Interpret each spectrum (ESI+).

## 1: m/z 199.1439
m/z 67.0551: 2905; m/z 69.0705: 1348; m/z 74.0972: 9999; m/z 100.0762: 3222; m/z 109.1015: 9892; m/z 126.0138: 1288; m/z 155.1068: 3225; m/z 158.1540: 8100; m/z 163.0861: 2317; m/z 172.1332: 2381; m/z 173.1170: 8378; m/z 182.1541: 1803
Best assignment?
Composition C10H19N2O2+; not identified further. It comes off at 3.6 min. Energy setting: 35.
Peaks:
m/z 67.0551 C5H7+
m/z 69.0705 C5H9+
m/z 74.0972 C4H12N+
m/z 100.0762 C5H10NO+
m/z 109.1015 C8H13+
m/z 155.1068 C9H15O2+
m/z 172.1332 C9H18NO2+

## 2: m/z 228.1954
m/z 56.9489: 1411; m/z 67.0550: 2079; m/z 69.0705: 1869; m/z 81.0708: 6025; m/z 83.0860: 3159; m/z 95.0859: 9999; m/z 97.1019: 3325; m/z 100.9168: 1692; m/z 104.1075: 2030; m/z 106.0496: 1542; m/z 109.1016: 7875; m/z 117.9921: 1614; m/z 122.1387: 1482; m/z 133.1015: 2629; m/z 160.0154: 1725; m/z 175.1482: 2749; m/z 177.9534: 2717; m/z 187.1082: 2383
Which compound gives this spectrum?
Composition C13H26NO2+; not identified further. It comes off at 5.3 min. Energy setting: 35.
Peaks:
m/z 67.0550 C5H7+
m/z 69.0705 C5H9+
m/z 81.0708 C6H9+
m/z 83.0860 C6H11+
m/z 95.0859 C7H11+
m/z 97.1019 C7H13+
m/z 104.1075 C5H14NO+
m/z 109.1016 C8H13+
m/z 133.1015 C10H13+
m/z 175.1482 C13H19+

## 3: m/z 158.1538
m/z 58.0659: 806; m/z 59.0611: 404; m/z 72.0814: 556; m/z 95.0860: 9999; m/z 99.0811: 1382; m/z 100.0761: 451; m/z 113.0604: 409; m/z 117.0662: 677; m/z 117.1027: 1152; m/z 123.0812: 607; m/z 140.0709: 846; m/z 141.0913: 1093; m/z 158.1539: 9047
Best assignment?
Composition C9H20NO+; not identified further. It comes off at 6.4 min. Energy setting: 35.
Peaks:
m/z 58.0659 C3H8N+
m/z 72.0814 C4H10N+
m/z 95.0860 C7H11+
m/z 99.0811 C6H11O+
m/z 100.0761 C5H10NO+
m/z 158.1539 C9H20NO+ (precursor)

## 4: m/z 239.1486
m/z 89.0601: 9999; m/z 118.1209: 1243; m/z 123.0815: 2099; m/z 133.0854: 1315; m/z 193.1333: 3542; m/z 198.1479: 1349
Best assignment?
Likely formula C10H22O6 ([M+H]+, ion C10H23O6+). It comes off at 6.8 min. Energy setting: 35.
Candidates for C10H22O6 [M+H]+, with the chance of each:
pentaethylene glycol, OCCOCCOCCOCCOCCO (0.30)
not listed (0.70)
Peaks:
m/z 89.0601 C4H9O2+
m/z 123.0815 C8H11O+
m/z 133.0854 C6H13O3+

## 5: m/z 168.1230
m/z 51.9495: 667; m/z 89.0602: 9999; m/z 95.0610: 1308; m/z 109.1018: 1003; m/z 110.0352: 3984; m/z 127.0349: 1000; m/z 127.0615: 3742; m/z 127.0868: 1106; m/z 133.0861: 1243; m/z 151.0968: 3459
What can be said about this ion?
Likely formula C6H14O4 ([M+NH4]+, ion C6H18NO4+). Class: Organooxygen compounds. It comes off at 7.1 min. Energy setting: 35.
Candidates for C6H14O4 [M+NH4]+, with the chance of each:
Triethylene glycol, OCCOCCOCCO (0.51)
not listed (0.49)
Peaks:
m/z 89.0602 C4H9O2+
m/z 133.0861 C6H13O3+
m/z 151.0968 C6H15O4+

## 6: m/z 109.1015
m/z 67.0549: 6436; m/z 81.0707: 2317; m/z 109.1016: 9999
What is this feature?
Composition C8H13+; not identified further. It comes off at 7.5 min. Energy setting: 35.
Peaks:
m/z 67.0549 C5H7+
m/z 81.0707 C6H9+
m/z 109.1016 C8H13+ (precursor)

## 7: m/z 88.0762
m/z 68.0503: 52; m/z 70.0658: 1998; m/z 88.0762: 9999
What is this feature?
Likely formula C4H9NO ([M+H]+, ion C4H10NO+). It comes off at 7.7 min. Energy setting: 35.
Candidates, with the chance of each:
2-(1-Aziridinyl)ethanol, OCCN1CC1 as [M+H]+ (0.09)
Morpholine, C1COCCN1 as [M+H]+ (0.06)
Diethanolamine, OCCNCCO as [M+H-H2O]+ (0.05)
pyrrolidin-3-ol, OC1CCNC1 as [M+H]+ (0.04)
not listed (0.76)
Peaks:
m/z 70.0658 C4H8N+
m/z 88.0762 C4H10NO+ (precursor)

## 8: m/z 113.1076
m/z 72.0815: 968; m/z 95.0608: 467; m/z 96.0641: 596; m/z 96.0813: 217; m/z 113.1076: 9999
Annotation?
Composition C6H13N2+; not identified further. It comes off at 7.9 min. Energy setting: 35.
Peaks:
m/z 72.0815 C4H10N+
m/z 96.0813 C6H10N+
m/z 113.1076 C6H13N2+ (precursor)

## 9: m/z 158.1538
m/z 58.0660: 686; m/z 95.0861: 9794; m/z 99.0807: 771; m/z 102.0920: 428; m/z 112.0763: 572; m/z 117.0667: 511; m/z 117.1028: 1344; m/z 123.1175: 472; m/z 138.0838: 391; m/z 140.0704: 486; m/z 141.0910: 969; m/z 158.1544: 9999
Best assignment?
Composition C9H20NO+; not identified further. It comes off at 7.9 min. Energy setting: 35.
Peaks:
m/z 58.0660 C3H8N+
m/z 95.0861 C7H11+
m/z 99.0807 C6H11O+
m/z 102.0920 C5H12NO+
m/z 123.1175 C9H15+
m/z 158.1544 C9H20NO+ (precursor)

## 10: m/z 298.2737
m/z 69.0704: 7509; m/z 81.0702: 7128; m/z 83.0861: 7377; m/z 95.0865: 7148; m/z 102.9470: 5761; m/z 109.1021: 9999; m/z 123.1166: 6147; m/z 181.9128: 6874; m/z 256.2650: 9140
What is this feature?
Composition C18H36NO2+; not identified further. It comes off at 8.1 min. Energy setting: 35.
Peaks:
m/z 69.0704 C5H9+
m/z 81.0702 C6H9+
m/z 83.0861 C6H11+
m/z 95.0865 C7H11+
m/z 109.1021 C8H13+
m/z 123.1166 C9H15+
m/z 256.2650 C16H34NO+

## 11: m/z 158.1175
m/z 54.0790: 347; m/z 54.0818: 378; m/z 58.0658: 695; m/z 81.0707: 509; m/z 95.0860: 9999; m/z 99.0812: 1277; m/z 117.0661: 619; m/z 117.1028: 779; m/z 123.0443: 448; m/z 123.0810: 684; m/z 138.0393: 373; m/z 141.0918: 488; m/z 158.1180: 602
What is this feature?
Composition C8H16NO2+; not identified further. It comes off at 8.5 min. Energy setting: 35.
Candidates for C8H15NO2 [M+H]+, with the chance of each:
tranexamic acid, NCC1CCC(C(=O)O)CC1 (0.25)
not listed (0.75)
Peaks:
m/z 81.0707 C6H9+
m/z 95.0860 C7H11+
m/z 99.0812 C6H11O+
m/z 123.0810 C8H11O+
m/z 141.0918 C8H13O2+
m/z 158.1180 C8H16NO2+ (precursor)

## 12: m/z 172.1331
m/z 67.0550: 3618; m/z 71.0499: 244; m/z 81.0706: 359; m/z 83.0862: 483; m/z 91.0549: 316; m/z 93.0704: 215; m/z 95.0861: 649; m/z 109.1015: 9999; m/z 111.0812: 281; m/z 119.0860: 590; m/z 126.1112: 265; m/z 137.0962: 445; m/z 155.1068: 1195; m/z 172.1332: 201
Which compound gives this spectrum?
Composition C9H18NO2+; not identified further. It comes off at 8.6 min. Energy setting: 35.
Peaks:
m/z 67.0550 C5H7+
m/z 83.0862 C6H11+
m/z 95.0861 C7H11+
m/z 109.1015 C8H13+
m/z 119.0860 C9H11+
m/z 137.0962 C9H13O+
m/z 155.1068 C9H15O2+
m/z 172.1332 C9H18NO2+ (precursor)

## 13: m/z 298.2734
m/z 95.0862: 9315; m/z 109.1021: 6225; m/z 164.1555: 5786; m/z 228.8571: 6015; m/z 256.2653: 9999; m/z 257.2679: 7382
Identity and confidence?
Composition C18H36NO2+; not identified further. It comes off at 8.9 min. Energy setting: 35.
Peaks:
m/z 95.0862 C7H11+
m/z 109.1021 C8H13+
m/z 256.2653 C16H34NO+

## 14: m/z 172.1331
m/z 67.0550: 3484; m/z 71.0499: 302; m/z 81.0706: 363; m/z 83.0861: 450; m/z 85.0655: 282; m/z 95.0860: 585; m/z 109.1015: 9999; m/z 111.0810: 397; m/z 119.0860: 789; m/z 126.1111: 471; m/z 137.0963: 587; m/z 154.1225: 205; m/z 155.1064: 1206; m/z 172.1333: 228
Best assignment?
Composition C9H18NO2+; not identified further. It comes off at 9.0 min. Energy setting: 35.
Peaks:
m/z 67.0550 C5H7+
m/z 83.0861 C6H11+
m/z 95.0860 C7H11+
m/z 109.1015 C8H13+
m/z 119.0860 C9H11+
m/z 137.0963 C9H13O+
m/z 155.1064 C9H15O2+
m/z 172.1333 C9H18NO2+ (precursor)

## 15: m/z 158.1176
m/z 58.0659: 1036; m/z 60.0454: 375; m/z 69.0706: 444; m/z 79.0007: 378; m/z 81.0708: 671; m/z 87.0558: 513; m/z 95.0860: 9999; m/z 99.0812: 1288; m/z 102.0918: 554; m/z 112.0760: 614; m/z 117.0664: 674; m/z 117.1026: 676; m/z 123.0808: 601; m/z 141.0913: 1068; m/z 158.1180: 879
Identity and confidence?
Composition C8H16NO2+; not identified further. It comes off at 9.1 min. Energy setting: 35.
Candidates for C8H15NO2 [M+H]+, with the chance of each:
tranexamic acid, NCC1CCC(C(=O)O)CC1 (0.25)
not listed (0.75)
Peaks:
m/z 69.0706 C5H9+
m/z 81.0708 C6H9+
m/z 95.0860 C7H11+
m/z 99.0812 C6H11O+
m/z 123.0808 C8H11O+
m/z 141.0913 C8H13O2+
m/z 158.1180 C8H16NO2+ (precursor)

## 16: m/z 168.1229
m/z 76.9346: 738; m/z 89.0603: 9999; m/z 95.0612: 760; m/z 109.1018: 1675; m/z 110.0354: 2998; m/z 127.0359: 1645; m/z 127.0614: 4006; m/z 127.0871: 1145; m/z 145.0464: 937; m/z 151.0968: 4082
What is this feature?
Likely formula C6H14O4 ([M+NH4]+, ion C6H18NO4+). It comes off at 9.6 min. Energy setting: 35.
Candidates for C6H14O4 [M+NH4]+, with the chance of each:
Triethylene glycol, OCCOCCOCCO (0.50)
not listed (0.50)
Peaks:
m/z 89.0603 C4H9O2+
m/z 151.0968 C6H15O4+

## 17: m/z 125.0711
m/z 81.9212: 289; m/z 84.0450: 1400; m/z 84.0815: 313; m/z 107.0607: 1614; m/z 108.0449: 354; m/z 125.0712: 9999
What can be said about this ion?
Composition C6H9N2O+; not identified further. It comes off at 9.9 min. Energy setting: 35.
Peaks:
m/z 84.0450 C4H6NO+
m/z 107.0607 C6H7N2+
m/z 108.0449 C6H6NO+
m/z 125.0712 C6H9N2O+ (precursor)

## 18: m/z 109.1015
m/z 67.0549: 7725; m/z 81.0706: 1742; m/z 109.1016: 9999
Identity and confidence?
Composition C8H13+; not identified further. It comes off at 10.0 min. Energy setting: 35.
Peaks:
m/z 67.0549 C5H7+
m/z 81.0706 C6H9+
m/z 109.1016 C8H13+ (precursor)

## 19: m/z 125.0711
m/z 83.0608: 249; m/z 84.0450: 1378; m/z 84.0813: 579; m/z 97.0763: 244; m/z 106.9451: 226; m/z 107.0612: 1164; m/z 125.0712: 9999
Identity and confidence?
Composition C6H9N2O+; not identified further. It comes off at 10.4 min. Energy setting: 35.
Peaks:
m/z 83.0608 C4H7N2+
m/z 84.0450 C4H6NO+
m/z 97.0763 C5H9N2+
m/z 107.0612 C6H7N2+
m/z 125.0712 C6H9N2O+ (precursor)

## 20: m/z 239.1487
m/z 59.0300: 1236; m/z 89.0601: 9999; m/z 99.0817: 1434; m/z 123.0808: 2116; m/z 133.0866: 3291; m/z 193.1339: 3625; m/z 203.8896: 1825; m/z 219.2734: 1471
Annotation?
Likely formula C10H22O6 ([M+H]+, ion C10H23O6+). It comes off at 10.7 min. Energy setting: 35.
Candidates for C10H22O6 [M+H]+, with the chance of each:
pentaethylene glycol, OCCOCCOCCOCCOCCO (0.30)
not listed (0.70)
Peaks:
m/z 89.0601 C4H9O2+
m/z 99.0817 C6H11O+
m/z 123.0808 C8H11O+
m/z 133.0866 C6H13O3+

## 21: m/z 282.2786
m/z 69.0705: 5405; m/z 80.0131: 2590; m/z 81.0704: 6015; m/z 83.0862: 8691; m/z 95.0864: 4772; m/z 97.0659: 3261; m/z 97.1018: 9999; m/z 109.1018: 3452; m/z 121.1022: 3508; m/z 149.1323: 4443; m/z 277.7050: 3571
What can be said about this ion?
Composition C18H36NO+; not identified further. It comes off at 11.8 min. Energy setting: 35.
Peaks:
m/z 69.0705 C5H9+
m/z 81.0704 C6H9+
m/z 83.0862 C6H11+
m/z 95.0864 C7H11+
m/z 97.0659 C6H9O+
m/z 97.1018 C7H13+
m/z 109.1018 C8H13+
m/z 121.1022 C9H13+
m/z 149.1323 C11H17+

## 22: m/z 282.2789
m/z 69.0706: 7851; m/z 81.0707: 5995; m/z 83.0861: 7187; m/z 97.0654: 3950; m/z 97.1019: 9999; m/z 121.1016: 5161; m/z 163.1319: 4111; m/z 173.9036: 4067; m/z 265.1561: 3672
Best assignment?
Composition C18H36NO+; not identified further. It comes off at 12.2 min. Energy setting: 35.
Peaks:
m/z 69.0706 C5H9+
m/z 81.0707 C6H9+
m/z 83.0861 C6H11+
m/z 97.0654 C6H9O+
m/z 97.1019 C7H13+
m/z 121.1016 C9H13+

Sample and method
This injection: a blank or control run
